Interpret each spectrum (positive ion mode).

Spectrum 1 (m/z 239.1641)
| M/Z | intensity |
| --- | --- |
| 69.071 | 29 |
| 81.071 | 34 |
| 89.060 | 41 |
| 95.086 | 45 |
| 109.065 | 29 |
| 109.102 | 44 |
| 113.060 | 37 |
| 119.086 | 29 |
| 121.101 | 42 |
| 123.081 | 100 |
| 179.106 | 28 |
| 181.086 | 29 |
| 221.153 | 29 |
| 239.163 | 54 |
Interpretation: Likely formula C14H22O3 ([M+H]+, ion C14H23O3+). Observed at 10.9 min.
Peak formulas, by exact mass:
- 69.071: C5H9+ (loss of C9H14O3)
- 81.071: C6H9+ (loss of C8H14O3)
- 95.086: C7H11+ (loss of C7H12O3)
- 109.065: C7H9O+ (loss of C7H14O2)
- 109.102: C8H13+ (loss of C6H10O3)
- 113.060: C6H9O2+ (loss of C8H14O)
- 119.086: C9H11+ (loss of C5H12O3)
- 179.106: C11H15O2+ (loss of C3H8O)
- 181.086: C10H13O3+ (loss of C4H10)
- 221.153: C14H21O2+ (loss of H2O)
- 239.163: C14H23O3+ (precursor)

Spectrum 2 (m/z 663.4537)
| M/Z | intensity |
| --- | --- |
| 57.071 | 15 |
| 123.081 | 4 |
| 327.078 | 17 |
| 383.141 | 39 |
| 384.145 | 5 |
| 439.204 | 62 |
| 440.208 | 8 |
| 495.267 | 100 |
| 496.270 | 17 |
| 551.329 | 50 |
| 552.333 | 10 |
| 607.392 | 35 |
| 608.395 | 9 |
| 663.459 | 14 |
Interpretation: [M+H]+, C42H63O4P, CC(C)(C)c1ccc(OP(=O)(Oc2ccc(C(C)(C)C)cc2C(C)(C)C)Oc2ccc(C(C)(C)C)cc2C(C)(C)C)c(C(C)(C)C)c1, Tris(2,4-di-tert-butylphenyl)phosphate [level 2]. Class: Organic acids and derivatives / Organic phosphoric acids and derivatives. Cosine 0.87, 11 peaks. Observed at 11.0 min.
Peak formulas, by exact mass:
- 327.078: C18H16O4P+
- 383.141: C22H24O4P+
- 439.204: C26H32O4P+
- 495.267: C30H40O4P+ (loss of C12H24)
- 551.329: C34H48O4P+ (loss of C8H16)
- 607.392: C38H56O4P+ (loss of C4H8)
- 663.459: C42H64O4P+ (precursor)

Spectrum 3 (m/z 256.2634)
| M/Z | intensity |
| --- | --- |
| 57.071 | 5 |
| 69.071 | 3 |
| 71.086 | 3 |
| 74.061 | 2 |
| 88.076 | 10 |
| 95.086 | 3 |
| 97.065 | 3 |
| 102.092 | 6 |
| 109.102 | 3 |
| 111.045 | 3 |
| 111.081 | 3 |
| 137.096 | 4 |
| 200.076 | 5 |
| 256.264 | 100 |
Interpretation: Likely formula C16H33NO ([M+H]+, ion C16H34NO+). Likely class: Fatty Acyls. Observed at 10.9 min.
Structure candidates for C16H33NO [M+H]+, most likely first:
- Palmitamide, CCCCCCCCCCCCCCCC(N)=O, p=45%
- none of these, p=55%
Peak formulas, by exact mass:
- 57.071: C4H9+ (loss of C12H25NO)
- 69.071: C5H9+ (loss of C11H25NO)
- 71.086: C5H11+ (loss of C11H23NO)
- 74.061: C3H8NO+ (loss of C13H26)
- 88.076: C4H10NO+ (loss of C12H24)
- 95.086: C7H11+ (loss of C9H23NO)
- 97.065: C6H9O+ (loss of C10H25N)
- 102.092: C5H12NO+ (loss of C11H22)
- 109.102: C8H13+ (loss of C8H21NO)
- 111.081: C7H11O+ (loss of C9H23N)
- 256.264: C16H34NO+ (precursor)

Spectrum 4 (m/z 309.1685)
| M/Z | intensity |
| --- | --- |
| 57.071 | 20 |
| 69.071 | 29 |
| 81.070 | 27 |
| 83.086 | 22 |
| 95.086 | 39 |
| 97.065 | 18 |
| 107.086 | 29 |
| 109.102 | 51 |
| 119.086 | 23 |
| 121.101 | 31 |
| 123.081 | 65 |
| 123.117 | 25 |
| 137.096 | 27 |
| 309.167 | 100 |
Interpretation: Likely formula C15H26O5 ([M+Na]+, ion C15H26NaO5+). This ion alone may not settle the call. Observed at 10.7 min.
Peak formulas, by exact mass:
- 57.071: C4H9+
- 69.071: C5H9+
- 81.070: C6H9+
- 83.086: C6H11+
- 95.086: C7H11+
- 97.065: C6H9O+
- 107.086: C8H11+
- 109.102: C8H13+
- 119.086: C9H11+ (loss of C6H15NaO5)
- 309.167: C15H26NaO5+ (precursor)

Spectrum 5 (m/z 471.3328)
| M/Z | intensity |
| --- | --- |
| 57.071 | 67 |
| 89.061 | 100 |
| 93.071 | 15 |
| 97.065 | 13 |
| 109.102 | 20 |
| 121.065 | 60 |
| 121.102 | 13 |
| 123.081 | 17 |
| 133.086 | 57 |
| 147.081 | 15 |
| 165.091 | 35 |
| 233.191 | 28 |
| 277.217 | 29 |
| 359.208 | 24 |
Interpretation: Likely formula C26H46O7 ([M+H]+, ion C26H47O7+). Observed at 10.8 min.
Structure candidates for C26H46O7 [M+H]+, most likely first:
- CC(C)(C)CC(C)(C)c1ccc(OCCOCCOCCOCCOCCOCCO)cc1, p=47%
- CCCCCCCCc1ccc(OCCOCCOCCOCCOCCOCCO)cc1, p=4%
- none of these, p=49%
Peak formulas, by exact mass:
- 57.071: C4H9+
- 93.071: C7H9+
- 97.065: C6H9O+
- 109.102: C8H13+
- 121.065: C8H9O+
- 147.081: C10H11O+
- 165.091: C10H13O2+
- 233.191: C16H25O+
- 277.217: C18H29O2+ (loss of C8H18O5)
- 359.208: C18H31O7+ (loss of C8H16)

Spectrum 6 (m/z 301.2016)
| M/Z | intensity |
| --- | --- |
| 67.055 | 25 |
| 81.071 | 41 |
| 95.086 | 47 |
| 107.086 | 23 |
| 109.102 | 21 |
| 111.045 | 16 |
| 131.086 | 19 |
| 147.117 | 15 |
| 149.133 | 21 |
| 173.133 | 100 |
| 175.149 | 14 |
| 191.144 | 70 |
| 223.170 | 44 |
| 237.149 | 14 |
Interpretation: Likely formula C16H28O5 ([M+H]+, ion C16H29O5+). Observed at 10.8 min.
Peak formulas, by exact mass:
- 67.055: C5H7+
- 81.071: C6H9+
- 95.086: C7H11+
- 107.086: C8H11+ (loss of C8H18O5)
- 109.102: C8H13+ (loss of C8H16O5)
- 111.045: C6H7O2+ (loss of C10H22O3)
- 131.086: C10H11+ (loss of C6H18O5)
- 147.117: C11H15+ (loss of C5H14O5)
- 149.133: C11H17+ (loss of C5H12O5)
- 173.133: C13H17+ (loss of C3H12O5)
- 175.149: C13H19+ (loss of C3H10O5)
- 191.144: C13H19O+ (loss of C3H10O4)
- 223.170: C14H23O2+ (loss of C2H6O3)
- 237.149: C14H21O3+ (loss of C2H8O2)

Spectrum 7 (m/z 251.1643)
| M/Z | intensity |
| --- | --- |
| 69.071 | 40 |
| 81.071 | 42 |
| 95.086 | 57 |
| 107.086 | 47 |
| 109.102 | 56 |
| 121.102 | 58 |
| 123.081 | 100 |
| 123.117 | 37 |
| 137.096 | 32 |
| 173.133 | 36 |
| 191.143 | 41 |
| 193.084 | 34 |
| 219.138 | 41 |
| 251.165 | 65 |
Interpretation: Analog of Nootkatone (C=C(C)C1CCC2=CC(=O)CC(C)C2(C)C1); mass difference +31.9898, +O2. That gives C15H22O3 ([M+H]+). The link is tentative. Observed at 11.0 min.
Peak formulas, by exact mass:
- 69.071: C5H9+ (loss of C10H14O3)
- 81.071: C6H9+ (loss of C9H14O3)
- 95.086: C7H11+ (loss of C8H12O3)
- 107.086: C8H11+ (loss of C7H12O3)
- 109.102: C8H13+ (loss of C7H10O3)
- 123.117: C9H15+ (loss of C6H8O3)
- 173.133: C13H17+ (loss of C2H6O3)
- 251.165: C15H23O3+ (precursor)

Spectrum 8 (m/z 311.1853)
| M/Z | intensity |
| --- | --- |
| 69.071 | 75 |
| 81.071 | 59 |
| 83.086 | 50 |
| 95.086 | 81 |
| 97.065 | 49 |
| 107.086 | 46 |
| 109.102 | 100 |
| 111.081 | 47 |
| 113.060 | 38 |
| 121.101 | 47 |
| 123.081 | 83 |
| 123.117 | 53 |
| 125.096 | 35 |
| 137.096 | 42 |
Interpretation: Composition C17H27O5+; not identified further. This ion alone may not settle the call. Observed at 11.0 min.
Peak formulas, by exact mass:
- 69.071: C5H9+
- 81.071: C6H9+
- 83.086: C6H11+
- 95.086: C7H11+
- 97.065: C6H9O+
- 107.086: C8H11+
- 109.102: C8H13+
- 111.081: C7H11O+
- 113.060: C6H9O2+ (loss of C11H18O3)
- 123.117: C9H15+ (loss of C8H12O5)
- 125.096: C8H13O+ (loss of C9H14O4)

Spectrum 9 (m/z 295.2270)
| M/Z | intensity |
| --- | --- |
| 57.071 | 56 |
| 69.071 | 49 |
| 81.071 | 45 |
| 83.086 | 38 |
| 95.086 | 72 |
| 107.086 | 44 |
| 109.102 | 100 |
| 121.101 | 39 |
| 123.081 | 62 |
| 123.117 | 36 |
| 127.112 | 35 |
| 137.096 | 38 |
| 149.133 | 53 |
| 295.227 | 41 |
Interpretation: Composition C18H31O3+; not identified further. Observed at 11.1 min.
Peak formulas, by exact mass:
- 57.071: C4H9+
- 69.071: C5H9+
- 81.071: C6H9+
- 83.086: C6H11+
- 95.086: C7H11+
- 107.086: C8H11+ (loss of C10H20O3)
- 109.102: C8H13+ (loss of C10H18O3)
- 123.117: C9H15+ (loss of C9H16O3)
- 127.112: C8H15O+ (loss of C10H16O2)
- 149.133: C11H17+ (loss of C7H14O3)
- 295.227: C18H31O3+ (precursor)

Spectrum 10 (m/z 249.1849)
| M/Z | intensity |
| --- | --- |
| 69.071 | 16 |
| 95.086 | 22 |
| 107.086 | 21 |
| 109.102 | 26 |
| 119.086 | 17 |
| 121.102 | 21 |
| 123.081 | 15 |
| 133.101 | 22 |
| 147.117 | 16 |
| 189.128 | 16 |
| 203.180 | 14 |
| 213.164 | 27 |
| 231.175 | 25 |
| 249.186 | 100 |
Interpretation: Composition C16H25O2+; not identified further. Observed at 11.1 min.
Peak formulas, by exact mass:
- 69.071: C5H9+ (loss of C11H16O2)
- 95.086: C7H11+ (loss of C9H14O2)
- 107.086: C8H11+ (loss of C8H14O2)
- 109.102: C8H13+ (loss of C8H12O2)
- 119.086: C9H11+ (loss of C7H14O2)
- 147.117: C11H15+ (loss of C5H10O2)
- 189.128: C13H17O+ (loss of C3H8O)
- 203.180: C15H23+ (loss of CH2O2)
- 213.164: C16H21+ (loss of 2 H2O)
- 231.175: C16H23O+ (loss of H2O)
- 249.186: C16H25O2+ (precursor)

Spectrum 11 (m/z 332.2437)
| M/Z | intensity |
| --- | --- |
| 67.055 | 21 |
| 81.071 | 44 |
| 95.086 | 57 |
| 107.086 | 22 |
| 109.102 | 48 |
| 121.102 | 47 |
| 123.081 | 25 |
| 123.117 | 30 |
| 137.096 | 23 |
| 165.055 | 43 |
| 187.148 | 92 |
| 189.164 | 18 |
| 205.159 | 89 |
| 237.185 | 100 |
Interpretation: Likely formula C17H30O5 ([M+NH4]+, ion C17H34NO5+). Observed at 11.1 min.
Peak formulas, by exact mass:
- 67.055: C5H7+
- 81.071: C6H9+
- 95.086: C7H11+
- 107.086: C8H11+
- 109.102: C8H13+
- 123.117: C9H15+
- 165.055: C9H9O3+ (loss of C8H25NO2)
- 187.148: C14H19+ (loss of C3H15NO5)
- 189.164: C14H21+ (loss of C3H13NO5)
- 205.159: C14H21O+ (loss of C3H13NO4)
- 237.185: C15H25O2+ (loss of C2H9NO3)

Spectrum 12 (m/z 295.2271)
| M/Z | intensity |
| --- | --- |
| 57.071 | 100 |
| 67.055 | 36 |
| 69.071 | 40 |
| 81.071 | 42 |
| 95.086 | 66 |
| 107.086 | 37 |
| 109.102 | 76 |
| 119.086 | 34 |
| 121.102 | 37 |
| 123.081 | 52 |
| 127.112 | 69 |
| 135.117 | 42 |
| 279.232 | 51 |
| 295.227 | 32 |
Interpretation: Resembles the [M+H-H2O]+ spectrum of FA 18:3;O2 (m/z 293.2111); the precursor differs by +H2. Ion formula C18H31O3+. Treat the relationship as a lead only. Observed at 10.7 min.
Peak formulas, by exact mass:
- 57.071: C4H9+
- 67.055: C5H7+
- 69.071: C5H9+
- 81.071: C6H9+
- 95.086: C7H11+
- 107.086: C8H11+ (loss of C10H20O3)
- 109.102: C8H13+ (loss of C10H18O3)
- 119.086: C9H11+ (loss of C9H20O3)
- 127.112: C8H15O+ (loss of C10H16O2)
- 135.117: C10H15+ (loss of C8H16O3)
- 295.227: C18H31O3+ (precursor)

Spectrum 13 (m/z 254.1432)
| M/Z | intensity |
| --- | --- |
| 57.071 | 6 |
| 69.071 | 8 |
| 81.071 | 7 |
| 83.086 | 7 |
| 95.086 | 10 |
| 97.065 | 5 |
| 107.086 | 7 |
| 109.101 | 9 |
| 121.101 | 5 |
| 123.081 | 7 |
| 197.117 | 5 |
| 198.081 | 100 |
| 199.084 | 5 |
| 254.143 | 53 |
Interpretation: Best structure, with high confidence: Irgarol, CSc1nc(NC2CC2)nc(NC(C)(C)C)n1 (C11H19N5S, [M+H]+). Likely class: Triazines. Observed at 10.9 min.
Structure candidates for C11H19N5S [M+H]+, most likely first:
- Irgarol, CSc1nc(NC2CC2)nc(NC(C)(C)C)n1, p=100%
- none of these, p=0%
Peak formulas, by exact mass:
- 57.071: C4H9+ (*C(C)(C)C)
- 69.071: C5H9+ (loss of C6H11N5S)
- 81.071: C6H9+ (loss of C5H11N5S)
- 83.086: C6H11+ (loss of C5H9N5S)
- 95.086: C7H11+ (loss of C4H9N5S)
- 107.086: C8H11+ (loss of C3H9N5S)
- 109.101: C8H13+ (loss of C3H7N5S)
- 198.081: C7H12N5S+ (*Nc1nc(NC2CC2)nc(SC)n1)
- 254.143: C11H20N5S+ (precursor)

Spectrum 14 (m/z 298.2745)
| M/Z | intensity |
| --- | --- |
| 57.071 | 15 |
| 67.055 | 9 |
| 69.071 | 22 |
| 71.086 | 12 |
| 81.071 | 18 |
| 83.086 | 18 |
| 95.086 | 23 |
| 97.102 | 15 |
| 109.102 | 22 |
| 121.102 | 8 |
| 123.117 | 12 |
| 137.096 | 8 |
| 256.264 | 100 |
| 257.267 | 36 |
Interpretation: Composition C18H36NO2+; not identified further. Observed at 11.3 min.
Peak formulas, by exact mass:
- 57.071: C4H9+
- 67.055: C5H7+
- 69.071: C5H9+
- 71.086: C5H11+
- 81.071: C6H9+
- 83.086: C6H11+
- 95.086: C7H11+
- 97.102: C7H13+
- 109.102: C8H13+ (loss of C10H23NO2)
- 123.117: C9H15+ (loss of C9H21NO2)
- 256.264: C16H34NO+ (loss of C2H2O)

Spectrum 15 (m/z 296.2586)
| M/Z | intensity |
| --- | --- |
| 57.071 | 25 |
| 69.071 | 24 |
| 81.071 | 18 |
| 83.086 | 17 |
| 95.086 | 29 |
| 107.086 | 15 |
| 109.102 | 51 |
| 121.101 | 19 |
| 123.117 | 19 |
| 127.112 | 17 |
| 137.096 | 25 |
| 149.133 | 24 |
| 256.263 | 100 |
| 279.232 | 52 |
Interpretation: Composition C18H34NO2+; not identified further. Observed at 11.1 min.
Peak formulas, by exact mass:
- 57.071: C4H9+
- 69.071: C5H9+
- 81.071: C6H9+
- 83.086: C6H11+
- 95.086: C7H11+
- 107.086: C8H11+ (loss of C10H23NO2)
- 109.102: C8H13+ (loss of C10H21NO2)
- 123.117: C9H15+ (loss of C9H19NO2)
- 127.112: C8H15O+ (loss of C10H19NO)
- 149.133: C11H17+ (loss of C7H17NO2)
- 279.232: C18H31O2+ (loss of NH3)

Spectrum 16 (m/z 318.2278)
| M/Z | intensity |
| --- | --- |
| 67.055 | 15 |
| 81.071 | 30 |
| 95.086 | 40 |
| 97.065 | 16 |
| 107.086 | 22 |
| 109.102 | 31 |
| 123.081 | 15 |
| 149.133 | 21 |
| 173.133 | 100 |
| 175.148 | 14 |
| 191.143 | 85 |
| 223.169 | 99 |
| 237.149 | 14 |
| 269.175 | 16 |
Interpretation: Likely formula C16H28O5 ([M+NH4]+, ion C16H32NO5+). Observed at 10.7 min.
Peak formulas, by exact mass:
- 67.055: C5H7+
- 81.071: C6H9+
- 95.086: C7H11+
- 97.065: C6H9O+
- 107.086: C8H11+
- 109.102: C8H13+
- 149.133: C11H17+ (loss of C5H15NO5)
- 173.133: C13H17+ (loss of C3H15NO5)
- 175.148: C13H19+ (loss of C3H13NO5)
- 191.143: C13H19O+ (loss of C3H13NO4)
- 223.169: C14H23O2+ (loss of C2H9NO3)
- 237.149: C14H21O3+ (loss of C2H11NO2)
- 269.175: C15H25O4+ (loss of CH7NO)

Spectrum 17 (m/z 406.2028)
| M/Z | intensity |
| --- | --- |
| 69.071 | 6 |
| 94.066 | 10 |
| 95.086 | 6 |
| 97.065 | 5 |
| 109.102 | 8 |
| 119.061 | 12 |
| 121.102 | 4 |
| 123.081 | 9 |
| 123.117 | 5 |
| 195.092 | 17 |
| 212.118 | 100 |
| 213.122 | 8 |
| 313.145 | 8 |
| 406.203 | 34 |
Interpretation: Composition C26H24N5+; not identified further. Likely class: Benzene and substituted derivatives. Observed at 10.9 min.
Peak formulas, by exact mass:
- 69.071: C5H9+
- 94.066: C6H8N+
- 95.086: C7H11+
- 109.102: C8H13+
- 119.061: C7H7N2+
- 123.117: C9H15+
- 195.092: C13H11N2+
- 212.118: C13H14N3+ (loss of C13H10N2)
- 313.145: C20H17N4+ (loss of C6H7N)
- 406.203: C26H24N5+ (precursor)

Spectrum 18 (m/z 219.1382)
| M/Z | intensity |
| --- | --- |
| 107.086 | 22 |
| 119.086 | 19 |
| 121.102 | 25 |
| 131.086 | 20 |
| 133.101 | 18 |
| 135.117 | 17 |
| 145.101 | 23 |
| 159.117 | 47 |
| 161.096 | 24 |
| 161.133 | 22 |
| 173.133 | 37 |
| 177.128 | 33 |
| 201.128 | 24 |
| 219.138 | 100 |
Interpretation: Composition C14H19O2+; not identified further. Observed at 10.7 min.
Peak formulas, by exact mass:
- 107.086: C8H11+ (loss of C6H8O2)
- 119.086: C9H11+ (loss of C5H8O2)
- 131.086: C10H11+ (loss of C4H8O2)
- 135.117: C10H15+ (loss of C4H4O2)
- 145.101: C11H13+ (loss of C3H6O2)
- 159.117: C12H15+ (loss of C2H4O2)
- 161.096: C11H13O+ (loss of C3H6O)
- 161.133: C12H17+ (loss of C2H2O2)
- 173.133: C13H17+ (loss of CH2O2)
- 177.128: C12H17O+ (loss of C2H2O)
- 201.128: C14H17O+ (loss of H2O)
- 219.138: C14H19O2+ (precursor)

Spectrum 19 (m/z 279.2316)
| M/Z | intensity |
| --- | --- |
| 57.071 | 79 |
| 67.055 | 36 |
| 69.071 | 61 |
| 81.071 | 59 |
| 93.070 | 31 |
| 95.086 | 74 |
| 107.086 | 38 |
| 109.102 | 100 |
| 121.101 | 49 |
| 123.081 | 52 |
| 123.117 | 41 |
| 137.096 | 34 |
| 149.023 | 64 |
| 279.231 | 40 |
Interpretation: Composition C18H31O2+; not identified further. Observed at 10.7 min.
Peak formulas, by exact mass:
- 57.071: C4H9+
- 67.055: C5H7+
- 69.071: C5H9+
- 81.071: C6H9+ (loss of C12H22O2)
- 93.070: C7H9+ (loss of C11H22O2)
- 95.086: C7H11+ (loss of C11H20O2)
- 107.086: C8H11+ (loss of C10H20O2)
- 109.102: C8H13+ (loss of C10H18O2)
- 123.117: C9H15+ (loss of C9H16O2)
- 279.231: C18H31O2+ (precursor)

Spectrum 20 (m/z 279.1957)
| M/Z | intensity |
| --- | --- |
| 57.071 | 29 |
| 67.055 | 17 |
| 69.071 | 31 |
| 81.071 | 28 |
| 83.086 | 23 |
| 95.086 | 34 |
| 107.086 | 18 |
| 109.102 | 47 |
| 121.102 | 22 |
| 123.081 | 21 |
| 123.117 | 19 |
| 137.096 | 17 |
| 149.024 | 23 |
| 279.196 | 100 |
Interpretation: Composition C17H27O3+; not identified further. Observed at 10.8 min.
Peak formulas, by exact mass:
- 57.071: C4H9+
- 67.055: C5H7+
- 69.071: C5H9+
- 81.071: C6H9+ (loss of C11H18O3)
- 83.086: C6H11+ (loss of C11H16O3)
- 95.086: C7H11+ (loss of C10H16O3)
- 107.086: C8H11+ (loss of C9H16O3)
- 109.102: C8H13+ (loss of C9H14O3)
- 123.117: C9H15+ (loss of C8H12O3)
- 279.196: C17H27O3+ (precursor)

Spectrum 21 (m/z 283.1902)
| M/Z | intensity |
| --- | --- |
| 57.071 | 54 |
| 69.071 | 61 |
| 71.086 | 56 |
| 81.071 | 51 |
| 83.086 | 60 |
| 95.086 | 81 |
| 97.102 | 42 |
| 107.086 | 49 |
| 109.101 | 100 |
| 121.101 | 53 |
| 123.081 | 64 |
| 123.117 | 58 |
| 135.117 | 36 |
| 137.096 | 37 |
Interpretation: Composition C16H27O4+; not identified further. Observed at 10.7 min.
Peak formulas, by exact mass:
- 57.071: C4H9+
- 69.071: C5H9+
- 71.086: C5H11+
- 81.071: C6H9+
- 83.086: C6H11+
- 95.086: C7H11+ (loss of C9H16O4)
- 97.102: C7H13+ (loss of C9H14O4)
- 107.086: C8H11+ (loss of C8H16O4)
- 109.101: C8H13+ (loss of C8H14O4)
- 123.117: C9H15+ (loss of C7H12O4)
- 135.117: C10H15+ (loss of C6H12O4)

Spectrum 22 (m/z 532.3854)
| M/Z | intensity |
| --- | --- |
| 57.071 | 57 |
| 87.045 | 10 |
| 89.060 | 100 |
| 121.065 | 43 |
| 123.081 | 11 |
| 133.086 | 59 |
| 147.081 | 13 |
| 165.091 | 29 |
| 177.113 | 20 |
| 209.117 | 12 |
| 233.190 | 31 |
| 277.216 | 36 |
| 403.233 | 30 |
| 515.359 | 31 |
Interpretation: Likely formula C28H50O8 ([M+NH4]+, ion C28H54NO8+). Likely class: Benzene and substituted derivatives. Observed at 10.8 min.
Structure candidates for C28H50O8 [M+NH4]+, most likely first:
- CC(C)(C)CC(C)(C)c1ccc(OCCOCCOCCOCCOCCOCCOCCO)cc1, p=57%
- none of these, p=43%
Peak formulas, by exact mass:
- 57.071: C4H9+
- 87.045: C4H7O2+
- 121.065: C8H9O+
- 147.081: C10H11O+
- 165.091: C10H13O2+
- 209.117: C12H17O3+
- 233.190: C16H25O+
- 277.216: C18H29O2+
- 403.233: C20H35O8+ (loss of C8H19N)
- 515.359: C28H51O8+ (loss of NH3)

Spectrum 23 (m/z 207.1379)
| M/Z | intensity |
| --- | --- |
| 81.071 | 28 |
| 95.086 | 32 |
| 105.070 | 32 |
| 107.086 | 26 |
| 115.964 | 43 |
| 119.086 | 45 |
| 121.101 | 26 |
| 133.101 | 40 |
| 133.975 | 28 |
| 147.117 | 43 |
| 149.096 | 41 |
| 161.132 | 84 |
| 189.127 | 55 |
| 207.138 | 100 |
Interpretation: Composition C13H19O2+; not identified further. Observed at 10.6 min.
Peak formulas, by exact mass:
- 81.071: C6H9+ (loss of C7H10O2)
- 95.086: C7H11+ (loss of C6H8O2)
- 105.070: C8H9+ (loss of C5H10O2)
- 107.086: C8H11+ (loss of C5H8O2)
- 119.086: C9H11+ (loss of C4H8O2)
- 147.117: C11H15+ (loss of C2H4O2)
- 149.096: C10H13O+ (loss of C3H6O)
- 161.132: C12H17+ (loss of CH2O2)
- 189.127: C13H17O+ (loss of H2O)
- 207.138: C13H19O2+ (precursor)

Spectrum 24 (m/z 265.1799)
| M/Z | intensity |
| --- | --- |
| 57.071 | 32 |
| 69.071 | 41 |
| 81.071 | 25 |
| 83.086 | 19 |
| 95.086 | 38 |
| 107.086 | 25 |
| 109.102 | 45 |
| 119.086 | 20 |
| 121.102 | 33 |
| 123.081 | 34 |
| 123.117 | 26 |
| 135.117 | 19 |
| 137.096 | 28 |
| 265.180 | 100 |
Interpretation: Composition C16H25O3+; not identified further. Observed at 10.9 min.
Peak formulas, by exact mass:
- 57.071: C4H9+
- 69.071: C5H9+ (loss of C11H16O3)
- 81.071: C6H9+ (loss of C10H16O3)
- 83.086: C6H11+ (loss of C10H14O3)
- 95.086: C7H11+ (loss of C9H14O3)
- 107.086: C8H11+ (loss of C8H14O3)
- 109.102: C8H13+ (loss of C8H12O3)
- 119.086: C9H11+ (loss of C7H14O3)
- 123.117: C9H15+ (loss of C7H10O3)
- 135.117: C10H15+ (loss of C6H10O3)
- 265.180: C16H25O3+ (precursor)

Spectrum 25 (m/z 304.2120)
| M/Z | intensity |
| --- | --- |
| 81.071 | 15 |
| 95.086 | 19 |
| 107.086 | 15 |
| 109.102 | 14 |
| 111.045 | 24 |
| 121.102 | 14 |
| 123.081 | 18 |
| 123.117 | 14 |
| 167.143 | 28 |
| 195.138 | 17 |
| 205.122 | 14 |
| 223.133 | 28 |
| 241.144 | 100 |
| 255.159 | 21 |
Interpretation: Likely formula C15H26O5 ([M+NH4]+, ion C15H30NO5+). Observed at 10.7 min.
Peak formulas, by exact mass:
- 81.071: C6H9+
- 95.086: C7H11+
- 107.086: C8H11+ (loss of C7H19NO5)
- 109.102: C8H13+ (loss of C7H17NO5)
- 111.045: C6H7O2+ (loss of C9H23NO3)
- 123.117: C9H15+ (loss of C6H15NO5)
- 167.143: C11H19O+ (loss of C4H11NO4)
- 195.138: C12H19O2+ (loss of C3H11NO3)
- 205.122: C13H17O2+ (loss of C2H13NO3)
- 223.133: C13H19O3+ (loss of C2H11NO2)
- 241.144: C13H21O4+ (loss of C2H9NO)
- 255.159: C14H23O4+ (loss of CH7NO)

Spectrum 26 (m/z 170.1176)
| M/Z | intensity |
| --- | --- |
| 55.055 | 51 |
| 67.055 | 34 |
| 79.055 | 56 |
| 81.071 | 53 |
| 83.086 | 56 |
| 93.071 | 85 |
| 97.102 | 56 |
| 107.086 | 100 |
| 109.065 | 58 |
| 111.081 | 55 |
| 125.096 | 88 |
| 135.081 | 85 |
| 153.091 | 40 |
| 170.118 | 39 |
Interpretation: Composition C9H16NO2+; not identified further. Observed at 11.0 min.
Peak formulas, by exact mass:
- 55.055: C4H7+ (loss of C5H9NO2)
- 67.055: C5H7+ (loss of C4H9NO2)
- 79.055: C6H7+ (loss of C3H9NO2)
- 81.071: C6H9+ (loss of C3H7NO2)
- 83.086: C6H11+ (loss of C3H5NO2)
- 93.071: C7H9+ (loss of C2H7NO2)
- 97.102: C7H13+ (loss of C2H3NO2)
- 107.086: C8H11+ (loss of CH5NO2)
- 109.065: C7H9O+ (loss of C2H7NO)
- 111.081: C7H11O+ (loss of C2H5NO)
- 125.096: C8H13O+ (loss of CH3NO)
- 135.081: C9H11O+ (loss of H2O + NH3)
- 153.091: C9H13O2+ (loss of NH3)
- 170.118: C9H16NO2+ (precursor)

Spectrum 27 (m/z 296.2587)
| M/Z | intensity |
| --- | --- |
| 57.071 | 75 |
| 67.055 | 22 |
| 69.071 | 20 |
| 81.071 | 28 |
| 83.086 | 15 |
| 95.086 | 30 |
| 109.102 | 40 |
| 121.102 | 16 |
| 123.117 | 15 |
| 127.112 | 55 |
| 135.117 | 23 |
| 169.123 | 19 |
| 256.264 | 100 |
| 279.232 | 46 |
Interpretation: Composition C18H34NO2+; not identified further. Observed at 10.7 min.
Peak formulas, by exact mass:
- 57.071: C4H9+
- 67.055: C5H7+
- 69.071: C5H9+
- 81.071: C6H9+
- 83.086: C6H11+
- 95.086: C7H11+
- 109.102: C8H13+ (loss of C10H21NO2)
- 123.117: C9H15+ (loss of C9H19NO2)
- 127.112: C8H15O+ (loss of C10H19NO)
- 135.117: C10H15+ (loss of C8H19NO2)
- 169.123: C10H17O2+ (loss of C8H17N)
- 279.232: C18H31O2+ (loss of NH3)

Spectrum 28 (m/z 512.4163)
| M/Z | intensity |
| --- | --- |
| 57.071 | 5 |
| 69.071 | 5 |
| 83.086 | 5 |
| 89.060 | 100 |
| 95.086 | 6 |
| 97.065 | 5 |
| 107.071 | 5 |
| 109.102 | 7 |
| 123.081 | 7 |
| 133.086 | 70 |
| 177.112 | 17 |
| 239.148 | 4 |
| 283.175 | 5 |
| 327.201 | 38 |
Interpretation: Likely formula C26H54O8 ([M+NH4]+, ion C26H58NO8+). Likely class: Organooxygen compounds. Observed at 11.1 min.
Structure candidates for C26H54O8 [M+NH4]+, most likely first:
- Dodecylheptaglycol, CCCCCCCCCCCCOCCOCCOCCOCCOCCOCCOCCO, p=30%
- CCCCCCCCCCC(C)OCCOCCOCCOCCOCCOCCOCCO (in silico), p=5%
- none of these, p=65%
Peak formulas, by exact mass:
- 57.071: C4H9+
- 69.071: C5H9+
- 83.086: C6H11+
- 89.060: C4H9O2+
- 95.086: C7H11+
- 97.065: C6H9O+
- 107.071: C4H11O3+
- 109.102: C8H13+
- 177.112: C8H17O4+
- 239.148: C10H23O6+
- 283.175: C12H27O7+
- 327.201: C14H31O8+ (loss of C12H27N)

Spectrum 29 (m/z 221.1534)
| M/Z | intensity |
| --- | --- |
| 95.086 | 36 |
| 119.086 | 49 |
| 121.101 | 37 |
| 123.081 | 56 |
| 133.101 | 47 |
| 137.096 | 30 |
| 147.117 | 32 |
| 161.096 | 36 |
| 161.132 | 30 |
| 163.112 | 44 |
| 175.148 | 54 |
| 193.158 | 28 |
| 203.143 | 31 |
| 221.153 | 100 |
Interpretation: Composition C14H21O2+; not identified further. Observed at 10.6 min.
Peak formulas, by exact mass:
- 95.086: C7H11+ (loss of C7H10O2)
- 119.086: C9H11+ (loss of C5H10O2)
- 147.117: C11H15+ (loss of C3H6O2)
- 161.096: C11H13O+ (loss of C3H8O)
- 161.132: C12H17+ (loss of C2H4O2)
- 163.112: C11H15O+ (loss of C3H6O)
- 175.148: C13H19+ (loss of CH2O2)
- 193.158: C13H21O+ (loss of CO)
- 203.143: C14H19O+ (loss of H2O)
- 221.153: C14H21O2+ (precursor)

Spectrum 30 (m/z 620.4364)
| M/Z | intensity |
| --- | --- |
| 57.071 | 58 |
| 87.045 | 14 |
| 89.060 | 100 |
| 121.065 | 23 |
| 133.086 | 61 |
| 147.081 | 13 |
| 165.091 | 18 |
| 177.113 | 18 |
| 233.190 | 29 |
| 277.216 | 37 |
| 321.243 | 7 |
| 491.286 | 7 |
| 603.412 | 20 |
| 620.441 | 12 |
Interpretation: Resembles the [M+NH4]+ spectrum of Nonoxynol-9 (CCCCCCCCCc1ccc(OCCOCCOCCOCCOCCOCCOCCOCCOCCO)cc1, m/z 634.4525); the precursor differs by -CH2. That gives C32H58O10 ([M+NH4]+). Probably one CH2 fewer (demethylated form or lower homolog); the site is not known. Treat the relationship as a lead only. Observed at 10.6 min.
Peak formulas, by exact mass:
- 57.071: C4H9+
- 87.045: C4H7O2+
- 89.060: C4H9O2+
- 121.065: C8H9O+
- 147.081: C10H11O+
- 165.091: C10H13O2+
- 177.113: C8H17O4+
- 233.190: C16H25O+
- 277.216: C18H29O2+
- 321.243: C20H33O3+
- 491.286: C24H43O10+ (loss of C8H19N)
- 603.412: C32H59O10+ (loss of NH3)
- 620.441: C32H62NO10+ (precursor)

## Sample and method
Listed for the study as a whole: Synechococcus, environmental samples
MS platform: Q Exactive
Method: Pos mode, MS2
Study: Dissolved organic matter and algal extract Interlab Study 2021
Tags: Marine water, Phytoplankton
